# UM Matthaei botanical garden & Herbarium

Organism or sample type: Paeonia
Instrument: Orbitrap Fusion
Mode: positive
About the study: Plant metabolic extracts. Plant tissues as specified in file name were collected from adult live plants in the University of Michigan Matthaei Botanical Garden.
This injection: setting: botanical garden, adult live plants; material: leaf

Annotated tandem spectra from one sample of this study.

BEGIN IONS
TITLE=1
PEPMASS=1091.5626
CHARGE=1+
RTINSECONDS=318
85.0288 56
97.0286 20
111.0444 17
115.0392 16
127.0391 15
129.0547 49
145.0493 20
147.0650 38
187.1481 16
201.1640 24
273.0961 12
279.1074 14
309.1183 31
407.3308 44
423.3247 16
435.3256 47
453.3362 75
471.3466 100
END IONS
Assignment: [M+H]+ of C53H86O23; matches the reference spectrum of CC1OC(OC2C(OC(=O)C34CCC(C)(C)CC3C3=CCC5C6(C)CC(O)C(OC7OC(CO)C(O)C(O)C7O)C(C)(CO)C6CCC5(C)C3(C)CC4)OC(CO)C(O)C2O)C(O)C(O)C1OC1OCC(O)C(O)C1O. No standard was run, so an isomer is possible. Class: Prenol lipids.
Fragment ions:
  85.0288 C4H5O2+
  97.0286 C5H5O2+
  111.0444 C6H7O2+
  115.0392 C5H7O3+
  127.0391 C6H7O3+
  129.0547 C6H9O3+
  145.0493 C6H9O4+
  147.0650 C6H11O4+
  187.1481 C14H19+
  201.1640 C15H21+
  279.1074 C11H19O8+
  309.1183 C12H21O9+
  407.3308 C29H43O+
  435.3256 C30H43O2+
  453.3362 C30H45O3+
  471.3466 C30H47O4+

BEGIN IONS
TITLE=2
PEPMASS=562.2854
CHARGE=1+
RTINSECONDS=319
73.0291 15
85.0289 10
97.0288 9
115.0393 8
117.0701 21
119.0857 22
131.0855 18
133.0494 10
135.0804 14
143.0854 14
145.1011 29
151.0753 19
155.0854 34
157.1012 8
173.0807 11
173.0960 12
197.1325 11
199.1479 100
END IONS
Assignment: Likely formula C26H40O12 ([M+NH4]+, ion C26H44NO12+). Estimated probability 0.99.
Fragment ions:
  73.0291 C3H5O2+
  85.0289 C4H5O2+
  97.0288 C5H5O2+
  115.0393 C5H7O3+
  117.0701 C9H9+
  119.0857 C9H11+
  131.0855 C10H11+
  133.0494 C5H9O4+
  135.0804 C9H11O+
  143.0854 C11H11+
  145.1011 C11H13+
  151.0753 C9H11O2+
  155.0854 C12H11+
  157.1012 C12H13+
  173.0807 C8H13O4+
  173.0960 C12H13O+
  197.1325 C15H17+
  199.1479 C15H19+

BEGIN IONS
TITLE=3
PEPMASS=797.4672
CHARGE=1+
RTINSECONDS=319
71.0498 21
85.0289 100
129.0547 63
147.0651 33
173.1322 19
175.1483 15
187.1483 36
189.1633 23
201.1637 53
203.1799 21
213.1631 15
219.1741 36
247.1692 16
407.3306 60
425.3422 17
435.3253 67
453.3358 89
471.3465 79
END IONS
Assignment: Likely formula C42H68O14 ([M+H]+, ion C42H69O14+). Likely class: Prenol lipids. Estimated probability 0.99.
Fragment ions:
  71.0498 C4H7O+
  85.0289 C4H5O2+
  129.0547 C6H9O3+
  147.0651 C6H11O4+
  173.1322 C13H17+
  175.1483 C13H19+
  187.1483 C14H19+
  189.1633 C14H21+
  201.1637 C15H21+
  203.1799 C15H23+
  213.1631 C16H21+
  219.1741 C15H23O+
  247.1692 C16H23O2+
  407.3306 C29H43O+
  425.3422 C29H45O2+
  435.3253 C30H43O2+
  453.3358 C30H45O3+
  471.3465 C30H47O4+

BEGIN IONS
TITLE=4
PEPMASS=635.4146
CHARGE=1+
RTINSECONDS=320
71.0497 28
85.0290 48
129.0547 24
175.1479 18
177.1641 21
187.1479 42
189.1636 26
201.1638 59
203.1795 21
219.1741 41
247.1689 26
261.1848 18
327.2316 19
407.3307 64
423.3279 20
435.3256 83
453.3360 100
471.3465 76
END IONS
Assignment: Likely formula C36H58O9 ([M+H]+, ion C36H59O9+). Likely class: Prenol lipids. Estimated probability 0.97.
Fragment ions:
  71.0497 C4H7O+
  85.0290 C4H5O2+
  129.0547 C6H9O3+
  175.1479 C13H19+
  177.1641 C13H21+
  187.1479 C14H19+
  189.1636 C14H21+
  201.1638 C15H21+
  203.1795 C15H23+
  219.1741 C15H23O+
  247.1689 C16H23O2+
  261.1848 C17H25O2+
  327.2316 C22H31O2+
  407.3307 C29H43O+
  453.3360 C30H45O3+
  471.3465 C30H47O4+
Possible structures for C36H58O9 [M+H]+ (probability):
  CC1OC(OC2C(O)CC3(C)C(CCC4(C)C3CC=C3C5CC(C)(C)CCC5(C(=O)O)CCC34C)C2(C)CO)C(O)C(O)C1O (in silico) (11%)
  not listed (89%)

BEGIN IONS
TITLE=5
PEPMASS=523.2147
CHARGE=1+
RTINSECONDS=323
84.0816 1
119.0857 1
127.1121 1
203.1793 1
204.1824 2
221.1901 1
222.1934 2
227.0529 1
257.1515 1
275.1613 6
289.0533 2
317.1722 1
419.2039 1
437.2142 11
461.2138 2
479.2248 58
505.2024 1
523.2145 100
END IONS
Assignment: Likely formula C24H36O11 ([M+Na]+, ion C24H36NaO11+). Estimated probability 0.97.
Fragment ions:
  275.1613 C15H24NaO3+
  437.2142 C21H34NaO8+ loss of C3H2O3
  461.2138 C23H34NaO8+ loss of CH2O3
  479.2248 C23H36NaO9+ loss of CO2
  523.2145 precursor

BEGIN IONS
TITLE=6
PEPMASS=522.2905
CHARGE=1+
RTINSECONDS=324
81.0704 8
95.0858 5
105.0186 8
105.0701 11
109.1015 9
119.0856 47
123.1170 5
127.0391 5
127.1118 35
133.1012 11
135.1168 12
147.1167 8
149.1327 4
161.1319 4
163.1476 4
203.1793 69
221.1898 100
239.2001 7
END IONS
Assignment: Likely formula C24H40O11 ([M+NH4]+, ion C24H44NO11+). Estimated probability 0.93.
Fragment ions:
  81.0704 C6H9+
  95.0858 C7H11+
  105.0186 C3H5O4+
  105.0701 C8H9+
  109.1015 C8H13+
  119.0856 C9H11+
  123.1170 C9H15+
  127.0391 C6H7O3+
  127.1118 C8H15O+
  133.1012 C10H13+
  135.1168 C10H15+
  147.1167 C11H15+
  161.1319 C12H17+
  203.1793 C15H23+
  221.1898 C15H25O+
  239.2001 C15H27O2+

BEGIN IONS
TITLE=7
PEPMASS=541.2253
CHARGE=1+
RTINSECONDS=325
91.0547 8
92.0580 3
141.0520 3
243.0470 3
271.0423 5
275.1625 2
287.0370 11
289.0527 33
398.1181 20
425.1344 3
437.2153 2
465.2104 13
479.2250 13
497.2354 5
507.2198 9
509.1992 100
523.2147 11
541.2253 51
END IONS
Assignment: Likely formula C24H38O12 ([M+Na]+, ion C24H38NaO12+). Estimated probability 0.94.
Fragment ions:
  91.0547 C7H7+
  271.0423 C9H12NaO8+
  287.0370 C9H12NaO9+
  289.0527 C9H14NaO9+
  398.1181 C16H23NaO10+•
  465.2104 C22H34NaO9+ loss of C2H4O3
  479.2250 C23H36NaO9+ loss of CH2O3
  497.2354 C23H38NaO10+ loss of CO2
  509.1992 C23H34NaO11+ loss of CH4O
  523.2147 C24H36NaO11+ loss of H2O
  541.2253 precursor

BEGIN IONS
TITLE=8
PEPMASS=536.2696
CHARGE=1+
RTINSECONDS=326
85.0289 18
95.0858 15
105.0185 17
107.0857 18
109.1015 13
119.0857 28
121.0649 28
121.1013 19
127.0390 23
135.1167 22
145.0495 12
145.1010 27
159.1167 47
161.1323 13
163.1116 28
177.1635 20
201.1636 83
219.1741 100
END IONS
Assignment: Likely formula C24H38O12 ([M+NH4]+, ion C24H42NO12+). Estimated probability 0.96.
Fragment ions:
  85.0289 C4H5O2+
  95.0858 C7H11+
  105.0185 C3H5O4+
  107.0857 C8H11+
  109.1015 C8H13+
  119.0857 C9H11+
  121.0649 C8H9O+
  121.1013 C9H13+
  127.0390 C6H7O3+
  135.1167 C10H15+
  145.0495 C6H9O4+
  145.1010 C11H13+
  159.1167 C12H15+
  161.1323 C12H17+
  163.1116 C11H15O+
  177.1635 C13H21+
  201.1636 C15H21+
  219.1741 C15H23O+

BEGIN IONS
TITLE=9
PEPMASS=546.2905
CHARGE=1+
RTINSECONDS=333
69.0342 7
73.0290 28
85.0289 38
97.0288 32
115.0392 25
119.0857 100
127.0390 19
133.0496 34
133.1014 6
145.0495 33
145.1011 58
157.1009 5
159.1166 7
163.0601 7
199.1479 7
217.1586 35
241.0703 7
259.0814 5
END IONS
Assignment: Likely formula C26H40O11 ([M+NH4]+, ion C26H44NO11+). Estimated probability 0.99.
Fragment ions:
  69.0342 C4H5O+
  73.0290 C3H5O2+
  85.0289 C4H5O2+
  97.0288 C5H5O2+
  115.0392 C5H7O3+
  119.0857 C9H11+
  127.0390 C6H7O3+
  133.0496 C5H9O4+
  133.1014 C10H13+
  145.0495 C6H9O4+
  145.1011 C11H13+
  157.1009 C12H13+
  159.1166 C12H15+
  163.0601 C6H11O5+
  199.1479 C15H19+
  217.1586 C15H21O+
  241.0703 C11H13O6+
  259.0814 C11H15O7+

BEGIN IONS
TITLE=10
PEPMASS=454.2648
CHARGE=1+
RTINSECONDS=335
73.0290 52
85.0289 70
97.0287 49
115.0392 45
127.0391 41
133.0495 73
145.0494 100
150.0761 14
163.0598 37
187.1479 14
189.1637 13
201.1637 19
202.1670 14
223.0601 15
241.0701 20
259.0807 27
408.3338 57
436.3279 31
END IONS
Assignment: Likely formula C20H36O10 ([M+NH4]+, ion C20H40NO10+). Likely class: Fatty Acyls. Estimated probability 0.93.
Fragment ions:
  73.0290 C3H5O2+
  85.0289 C4H5O2+
  97.0287 C5H5O2+
  115.0392 C5H7O3+
  127.0391 C6H7O3+
  133.0495 C5H9O4+
  145.0494 C6H9O4+
  150.0761 C5H12NO4+
  163.0598 C6H11O5+
  187.1479 C14H19+
  189.1637 C14H21+
  201.1637 C15H21+
  223.0601 C11H11O5+
  241.0701 C11H13O6+

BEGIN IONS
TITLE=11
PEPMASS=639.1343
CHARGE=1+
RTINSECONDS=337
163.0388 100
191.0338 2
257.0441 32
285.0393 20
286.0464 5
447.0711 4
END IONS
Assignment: Tentative composition C31H27O15+. Estimated probability 0.73.
Fragment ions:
  163.0388 C9H7O3+
  257.0441 C14H9O5+
  285.0393 C15H9O6+

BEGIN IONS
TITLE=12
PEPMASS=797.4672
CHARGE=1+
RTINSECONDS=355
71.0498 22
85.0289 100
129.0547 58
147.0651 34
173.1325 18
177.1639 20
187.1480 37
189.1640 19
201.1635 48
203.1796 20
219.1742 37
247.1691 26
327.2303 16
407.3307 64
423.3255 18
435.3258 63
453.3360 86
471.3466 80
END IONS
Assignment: Likely formula C42H68O14 ([M+H]+, ion C42H69O14+). Likely class: Prenol lipids. Estimated probability 0.99.
Fragment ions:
  71.0498 C4H7O+
  85.0289 C4H5O2+
  129.0547 C6H9O3+
  147.0651 C6H11O4+
  173.1325 C13H17+
  177.1639 C13H21+
  187.1480 C14H19+
  189.1640 C14H21+
  201.1635 C15H21+
  203.1796 C15H23+
  219.1742 C15H23O+
  247.1691 C16H23O2+
  407.3307 C29H43O+
  423.3255 C29H43O2+
  435.3258 C30H43O2+
  453.3360 C30H45O3+
  471.3466 C30H47O4+
